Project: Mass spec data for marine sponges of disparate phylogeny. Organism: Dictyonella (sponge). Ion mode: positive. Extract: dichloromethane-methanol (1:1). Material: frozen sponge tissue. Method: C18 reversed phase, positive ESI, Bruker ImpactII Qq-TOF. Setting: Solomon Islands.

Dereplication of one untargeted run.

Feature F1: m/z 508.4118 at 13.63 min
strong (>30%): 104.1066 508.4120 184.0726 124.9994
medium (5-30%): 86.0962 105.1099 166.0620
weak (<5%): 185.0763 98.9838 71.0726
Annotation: The ion is C27H59NO5P+. Estimated probability 0.98.
Peaks: 508.4120 C27H59NO5P+ precursor; 166.0620 C5H13NO3P+; 124.9994 C2H6O4P+; 104.1066 C5H14NO+; 86.0962 C5H12N+

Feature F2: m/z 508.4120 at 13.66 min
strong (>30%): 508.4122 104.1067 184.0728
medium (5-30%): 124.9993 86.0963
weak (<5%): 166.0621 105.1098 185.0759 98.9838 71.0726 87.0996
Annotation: The ion is C27H59NO5P+. Estimated probability 0.98.
Peaks: 508.4122 C27H59NO5P+ precursor; 166.0621 C5H13NO3P+; 124.9993 C2H6O4P+; 104.1067 C5H14NO+; 86.0963 C5H12N+

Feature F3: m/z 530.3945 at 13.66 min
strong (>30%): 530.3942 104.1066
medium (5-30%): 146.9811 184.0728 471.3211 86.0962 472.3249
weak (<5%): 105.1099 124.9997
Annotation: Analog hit: LPC O-18:0 | [M+Na]+ | delta -1.9793 | +CH2 -O. 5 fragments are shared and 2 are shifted. That gives C27H58NO5P ([M+Na]+). Treat the relationship as a lead only.
Peaks: 530.3942 C27H58NNaO5P+ precursor; 471.3211 C24H49NaO5P+ (C3H9N lost); 146.9811 C2H5NaO4P+; 104.1066 C5H14NO+; 86.0962 C5H12N+

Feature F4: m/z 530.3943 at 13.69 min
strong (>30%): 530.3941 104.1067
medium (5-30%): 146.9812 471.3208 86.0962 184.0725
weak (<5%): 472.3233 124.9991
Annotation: Likely formula C27H58NO5P ([M+Na]+, ion C27H58NNaO5P+). Estimated probability 0.93.
Peaks: 530.3941 C27H58NNaO5P+ precursor; 471.3208 C24H49NaO5P+ (C3H9N lost); 146.9812 C2H5NaO4P+; 104.1067 C5H14NO+; 86.0962 C5H12N+
Possible structures (probability): 2-ethoxyicosyl 2-(trimethylazaniumyl)ethyl phosphate, CCCCCCCCCCCCCCCCCCC(COP(=O)([O-])OCC[N+](C)(C)C)OCC as [M+Na]+: 5%; CCCCCCCCCCCCCCCCOCC(CCC)COP(=O)([O-])OCC[N+](C)(C)C as [M+Na]+: 3%; CCCCCCCCCCCCCCCCCCCC(CO[P+]([O-])(O)OCC[N+](C)(C)C)OC as [M+Na]+: 3%; none of these: 89%

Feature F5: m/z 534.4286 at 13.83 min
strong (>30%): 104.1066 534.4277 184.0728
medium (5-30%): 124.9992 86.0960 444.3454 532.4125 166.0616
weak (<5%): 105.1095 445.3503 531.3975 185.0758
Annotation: The ion is C29H61NO5P+. Estimated probability 0.96.
Peaks: 534.4277 C29H61NO5P+ precursor; 166.0616 C5H13NO3P+; 124.9992 C2H6O4P+; 104.1066 C5H14NO+; 86.0960 C5H12N+
